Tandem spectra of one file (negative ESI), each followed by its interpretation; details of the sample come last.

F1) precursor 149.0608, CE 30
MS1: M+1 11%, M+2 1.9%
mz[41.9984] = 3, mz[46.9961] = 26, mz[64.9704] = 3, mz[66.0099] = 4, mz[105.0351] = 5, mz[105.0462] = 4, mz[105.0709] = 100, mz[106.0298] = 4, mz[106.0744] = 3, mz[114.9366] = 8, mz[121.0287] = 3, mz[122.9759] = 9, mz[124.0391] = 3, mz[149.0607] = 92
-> Likely formula C9H10O2 ([M-H]-, ion C9H9O2-). (p = 1.00). Retention time: 66 s.
Assigned peaks: 149.0607 = C9H9O2- (precursor); 105.0709 = C8H9- (CO2 lost); 105.0351 = C7H5O- (C2H4O lost)
Candidates for C9H10O2 [M-H]-, with the chance of each: 29% Hydrocinnamic acid, O=C(O)CCc1ccccc1; 12% 2,3-dimethylbenzoic acid, Cc1cccc(C(=O)O)c1C; 8% 2,6-dimethylbenzoic acid, Cc1cccc(C)c1C(=O)O; 6% 2,4-dimethylbenzoic acid, Cc1ccc(C(=O)O)c(C)c1; 6% Hydratropic acid, CC(C(=O)O)c1ccccc1; 39% none of these

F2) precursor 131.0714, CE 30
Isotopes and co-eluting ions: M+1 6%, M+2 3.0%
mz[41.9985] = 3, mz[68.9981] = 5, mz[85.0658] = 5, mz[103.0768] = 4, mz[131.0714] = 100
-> The ion is C6H11O3-. (p = 0.99). Retention time: 58 s.
Assigned peaks: 131.0714 = C6H11O3- (precursor); 103.0768 = C5H11O2- (CO lost); 85.0658 = C5H9O- (CH2O2 lost); 68.9981 = C3HO2- (C3H10O lost)

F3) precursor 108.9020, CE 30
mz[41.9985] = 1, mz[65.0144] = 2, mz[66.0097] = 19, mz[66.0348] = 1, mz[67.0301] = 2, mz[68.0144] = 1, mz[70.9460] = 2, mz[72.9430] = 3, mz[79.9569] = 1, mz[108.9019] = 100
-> No annotation. Retention time: 112 s.

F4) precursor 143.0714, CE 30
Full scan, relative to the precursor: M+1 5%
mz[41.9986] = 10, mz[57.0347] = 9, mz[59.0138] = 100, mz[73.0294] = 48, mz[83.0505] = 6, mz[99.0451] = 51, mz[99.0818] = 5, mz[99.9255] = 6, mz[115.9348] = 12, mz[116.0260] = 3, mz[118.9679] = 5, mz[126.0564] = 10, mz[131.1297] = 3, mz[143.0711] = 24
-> Likely formula C7H12O3 ([M-H]-, ion C7H11O3-). (p = 0.79). Retention time: 63 s.
Assigned peaks: 143.0711 = C7H11O3- (precursor); 99.0818 = C6H11O- (CO2 lost); 99.0451 = C5H7O2- (C2H4O lost); 83.0505 = C5H7O- (C2H4O2 lost); 73.0294 = C3H5O2- (C4H6O lost); 59.0138 = C2H3O2- (C5H8O lost); 57.0347 = C3H5O- (C4H6O2 lost)

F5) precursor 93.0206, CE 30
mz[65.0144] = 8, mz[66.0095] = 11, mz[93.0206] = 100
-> Likely formula C3H2N4 ([M-H]-, ion C3HN4-). (p = 1.00). Retention time: 88 s.
Candidates for C3H2N4 [M-H]-, with the chance of each: 24% 2H-triazole-4-carbonitrile, N#Cc1cn[nH]n1; 10% hydrazonomalononitrile, N#CC(C#N)=NN; 9% 1H-1,2,4-triazole-5-carbonitrile, N#Cc1ncn[nH]1; 57% none of these

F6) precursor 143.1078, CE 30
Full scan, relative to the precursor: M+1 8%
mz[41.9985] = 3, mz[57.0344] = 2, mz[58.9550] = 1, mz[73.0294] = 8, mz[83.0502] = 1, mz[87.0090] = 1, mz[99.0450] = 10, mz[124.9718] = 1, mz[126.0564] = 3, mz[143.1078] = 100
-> Likely formula C8H16O2 ([M-H]-, ion C8H15O2-). (p = 0.97). Retention time: 68 s.
Assigned peaks: 143.1078 = C8H15O2- (precursor); 99.0450 = C5H7O2- (C3H8 lost); 83.0502 = C5H7O- (C3H8O lost); 73.0294 = C3H5O2- (C5H10 lost); 57.0344 = C3H5O- (C5H10O lost)

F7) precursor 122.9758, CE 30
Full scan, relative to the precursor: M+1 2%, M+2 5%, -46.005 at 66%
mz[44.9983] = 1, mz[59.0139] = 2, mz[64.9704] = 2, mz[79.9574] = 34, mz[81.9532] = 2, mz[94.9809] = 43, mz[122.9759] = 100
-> The ion is C2H3O4S-. Likely class: Organic sulfonic acids and derivatives. (p = 1.00). Retention time: 62 s.
Assigned peaks: 122.9759 = C2H3O4S- (precursor); 94.9809 = CH3O3S- (CO lost); 64.9704 = HO2S- (C2H2O2 lost); 59.0139 = C2H3O2- (O2S lost)

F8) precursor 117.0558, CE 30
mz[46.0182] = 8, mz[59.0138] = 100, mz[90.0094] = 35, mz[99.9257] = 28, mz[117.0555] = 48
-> Likely formula C5H10O3 ([M-H]-, ion C5H9O3-). (p = 0.92). Retention time: 84 s.
Assigned peaks: 117.0555 = C5H9O3- (precursor); 59.0138 = C2H3O2- (C3H6O lost)
Candidates for C5H10O3 [M-H]-, with the chance of each: 20% 3-hydroxyisovaleric acid, CC(C)(O)CC(=O)O; 3% 2-(hydroxymethyl)oxolan-3-ol, OCC1OCCC1O; 77% none of these

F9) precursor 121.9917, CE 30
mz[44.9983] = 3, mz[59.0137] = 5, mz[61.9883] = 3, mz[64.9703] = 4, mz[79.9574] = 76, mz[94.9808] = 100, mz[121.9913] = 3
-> Likely formula C2H5NO3S ([M-H]-, ion C2H4NO3S-). (p = 0.95). Retention time: 89 s.
Assigned peaks: 121.9913 = C2H4NO3S- (precursor); 94.9808 = CH3O3S- (HCN lost); 64.9703 = HO2S- (C2H3NO lost); 59.0137 = C2H3O2- (HNOS lost)
Candidates for C2H5NO3S [M-H]-, with the chance of each: 10% (methylideneamino) methanesulfonate, C=NOS(C)(=O)=O; 3% CS(=O)(=O)OC=N (in silico); 87% none of these

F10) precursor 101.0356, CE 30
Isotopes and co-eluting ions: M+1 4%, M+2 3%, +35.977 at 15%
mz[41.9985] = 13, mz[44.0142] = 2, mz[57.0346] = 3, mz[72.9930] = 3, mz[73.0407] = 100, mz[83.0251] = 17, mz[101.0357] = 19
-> The ion is C3H5N2O2-. (p = 1.00). Retention time: 103 s.
Assigned peaks: 101.0357 = C3H5N2O2- (precursor); 83.0251 = C3H3N2O- (H2O lost); 73.0407 = C2H5N2O- (CO lost); 41.9985 = CNO- (C2H5NO lost)

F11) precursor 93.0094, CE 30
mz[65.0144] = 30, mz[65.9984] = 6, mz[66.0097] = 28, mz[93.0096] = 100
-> Likely formula C4H2N2O ([M-H]-, ion C4HN2O-). (p = 0.97). Retention time: 71 s.
Assigned peaks: 93.0096 = C4HN2O- (precursor); 65.9984 = C3NO- (HCN lost); 65.0144 = C3HN2- (CO lost)
Candidates for C4H2N2O [M-H]-, with the chance of each: 23% 2-(hydroxymethylidene)propanedinitrile, N#CC(C#N)=CO; 77% none of these

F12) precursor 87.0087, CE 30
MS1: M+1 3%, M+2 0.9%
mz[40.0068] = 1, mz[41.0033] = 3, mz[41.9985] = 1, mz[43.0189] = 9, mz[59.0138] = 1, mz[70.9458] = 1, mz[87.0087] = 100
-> The ion is C3H3O3-. (p = 1.00). Retention time: 92 s.
Assigned peaks: 87.0087 = C3H3O3- (precursor); 59.0138 = C2H3O2- (CO lost); 43.0189 = C2H3O- (CO2 lost); 41.0033 = C2HO- (CH2O2 lost)

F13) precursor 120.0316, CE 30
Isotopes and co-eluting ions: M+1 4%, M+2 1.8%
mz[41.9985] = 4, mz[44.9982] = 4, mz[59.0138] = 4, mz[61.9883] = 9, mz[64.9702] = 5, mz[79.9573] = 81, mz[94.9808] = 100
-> Not annotated. Retention time: 126 s.

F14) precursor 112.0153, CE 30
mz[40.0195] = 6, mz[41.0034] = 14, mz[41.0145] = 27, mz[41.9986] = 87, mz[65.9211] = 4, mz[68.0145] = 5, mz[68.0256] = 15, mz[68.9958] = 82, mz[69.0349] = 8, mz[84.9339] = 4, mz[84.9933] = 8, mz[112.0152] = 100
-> Likely formula C3H3N3O2 ([M-H]-, ion C3H2N3O2-). (p = 0.99). Retention time: 62 s.
Assigned peaks: 112.0152 = C3H2N3O2- (precursor); 41.9986 = CNO- (C2H2N2O lost); 41.0034 = C2HO- (CHN3O lost); 40.0195 = C2H2N- (CN2O2 lost)
Candidates for C3H3N3O2 [M-H]-, with the chance of each: 14% 2H-1,2,4-triazine-3,5-dione, O=c1cn[nH]c(=O)[nH]1; 7% 2-amino-1H-imidazole-4,5-dione, NC1=NC(=O)C(=O)N1; 5% 1H-1,3,5-triazine-2,4-dione, O=c1nc[nH]c(=O)[nH]1; 74% none of these

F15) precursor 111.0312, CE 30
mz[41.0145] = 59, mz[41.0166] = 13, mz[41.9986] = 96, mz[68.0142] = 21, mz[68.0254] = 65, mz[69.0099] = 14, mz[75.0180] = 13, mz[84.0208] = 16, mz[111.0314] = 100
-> The ion is C3H3N4O-. (p = 1.00). Retention time: 81 s.
Assigned peaks: 111.0314 = C3H3N4O- (precursor); 69.0099 = C2HN2O- (CH2N2 lost); 41.9986 = CNO- (C2H3N3 lost)

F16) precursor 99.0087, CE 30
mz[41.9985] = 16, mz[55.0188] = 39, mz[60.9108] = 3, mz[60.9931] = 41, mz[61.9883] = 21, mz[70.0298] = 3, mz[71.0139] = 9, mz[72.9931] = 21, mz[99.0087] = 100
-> The ion is C4H3O3-. (p = 0.99). Retention time: 123 s.
Assigned peaks: 99.0087 = C4H3O3- (precursor); 72.9931 = C2HO3- (C2H2 lost); 71.0139 = C3H3O2- (CO lost); 60.9931 = CHO3- (C3H2 lost); 55.0188 = C3H3O- (CO2 lost)

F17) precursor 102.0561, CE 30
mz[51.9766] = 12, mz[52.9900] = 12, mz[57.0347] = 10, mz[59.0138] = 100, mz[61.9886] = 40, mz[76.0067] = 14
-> The ion is C4H8NO2-. (p = 0.99). Retention time: 59 s.
Assigned peaks: 59.0138 = C2H3O2- (C2H5N lost); 57.0347 = C3H5O- (CH3NO lost)

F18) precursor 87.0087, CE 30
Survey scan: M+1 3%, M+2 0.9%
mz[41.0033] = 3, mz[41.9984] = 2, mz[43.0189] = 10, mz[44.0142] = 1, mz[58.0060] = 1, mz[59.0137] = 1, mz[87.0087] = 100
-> The ion is C3H3O3-. (p = 1.00). Retention time: 64 s.
Assigned peaks: 87.0087 = C3H3O3- (precursor); 59.0137 = C2H3O2- (CO lost); 43.0189 = C2H3O- (CO2 lost); 41.0033 = C2HO- (CH2O2 lost)

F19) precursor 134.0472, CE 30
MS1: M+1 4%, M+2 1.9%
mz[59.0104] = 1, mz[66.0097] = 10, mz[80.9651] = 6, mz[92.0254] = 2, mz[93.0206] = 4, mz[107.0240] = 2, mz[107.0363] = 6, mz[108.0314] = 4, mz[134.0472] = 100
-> Likely formula C5H5N5 ([M-H]-, ion C5H4N5-). (p = 0.98). Retention time: 105 s.
Assigned peaks: 134.0472 = C5H4N5- (precursor); 107.0363 = C4H3N4- (HCN lost); 92.0254 = C4H2N3- (CH2N2 lost)

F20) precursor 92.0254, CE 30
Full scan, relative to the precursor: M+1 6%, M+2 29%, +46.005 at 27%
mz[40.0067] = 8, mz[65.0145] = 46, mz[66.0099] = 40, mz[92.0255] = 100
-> Likely formula C4H3N3 ([M-H]-, ion C4H2N3-). (p = 0.90). Retention time: 117 s.
Assigned peaks: 92.0255 = C4H2N3- (precursor); 65.0145 = C3HN2- (HCN lost)

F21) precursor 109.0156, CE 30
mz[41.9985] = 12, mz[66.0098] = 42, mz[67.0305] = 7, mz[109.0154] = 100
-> The ion is C3HN4O-. (p = 1.00). Retention time: 82 s.
Assigned peaks: 109.0154 = C3HN4O- (precursor); 41.9985 = CNO- (C2HN3 lost)

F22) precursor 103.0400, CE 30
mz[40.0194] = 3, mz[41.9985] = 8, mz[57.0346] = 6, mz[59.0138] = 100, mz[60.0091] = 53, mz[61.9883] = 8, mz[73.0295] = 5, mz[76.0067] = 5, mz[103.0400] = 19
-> The ion is C4H7O3-. (p = 1.00). Retention time: 70 s.
Assigned peaks: 103.0400 = C4H7O3- (precursor); 73.0295 = C3H5O2- (CH2O lost); 59.0138 = C2H3O2- (C2H4O lost); 57.0346 = C3H5O- (CH2O2 lost)

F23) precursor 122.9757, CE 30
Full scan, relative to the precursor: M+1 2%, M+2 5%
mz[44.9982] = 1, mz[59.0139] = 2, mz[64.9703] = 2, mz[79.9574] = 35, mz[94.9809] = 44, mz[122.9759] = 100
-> Likely formula C2H4O4S ([M-H]-, ion C2H3O4S-). Likely class: Organic sulfonic acids and derivatives. (p = 0.98). Retention time: 88 s.
Assigned peaks: 122.9759 = C2H3O4S- (precursor); 94.9809 = CH3O3S- (CO lost); 64.9703 = HO2S- (C2H2O2 lost); 59.0139 = C2H3O2- (O2S lost)
Candidates for C2H4O4S [M-H]-, with the chance of each: 48% Sulfoacetaldehyde, O=CCS(=O)(=O)O; 4% oxirane-2-sulfonic acid, O=S(=O)(O)C1CO1; 48% none of these

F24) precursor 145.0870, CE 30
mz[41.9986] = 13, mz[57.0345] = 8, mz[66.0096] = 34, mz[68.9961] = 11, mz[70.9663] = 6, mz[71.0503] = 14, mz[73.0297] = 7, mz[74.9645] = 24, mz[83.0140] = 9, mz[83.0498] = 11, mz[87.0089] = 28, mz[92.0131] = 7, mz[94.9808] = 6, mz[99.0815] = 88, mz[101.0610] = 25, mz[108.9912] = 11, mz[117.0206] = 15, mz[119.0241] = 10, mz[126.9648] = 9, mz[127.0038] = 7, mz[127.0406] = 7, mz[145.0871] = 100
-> The ion is C7H13O3-. (p = 0.97). Retention time: 58 s.
Assigned peaks: 145.0871 = C7H13O3- (precursor); 101.0610 = C5H9O2- (C2H4O lost); 99.0815 = C6H11O- (CH2O2 lost); 87.0089 = C3H3O3- (C4H10 lost); 83.0498 = C5H7O- (C2H6O2 lost); 83.0140 = C4H3O2- (C3H10O lost); 73.0297 = C3H5O2- (C4H8O lost); 71.0503 = C4H7O- (C3H6O2 lost); 57.0345 = C3H5O- (C4H8O2 lost)

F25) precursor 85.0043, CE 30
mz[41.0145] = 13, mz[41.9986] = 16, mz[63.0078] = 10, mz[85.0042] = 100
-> The ion is C2HN2O2-. (p = 0.93). Retention time: 123 s.
Assigned peaks: 85.0042 = C2HN2O2- (precursor); 41.9986 = CNO- (HNCO lost)

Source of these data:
Mass spectrometer: Thermo Orbitrap Exploris 120
Run type: pooled QC
Sample metadata: chromatography: HILIC; ACQUITY UPLC BEH Amide (150 x 2.1 mm, 1.7 μm); material: Tumor cells
Study: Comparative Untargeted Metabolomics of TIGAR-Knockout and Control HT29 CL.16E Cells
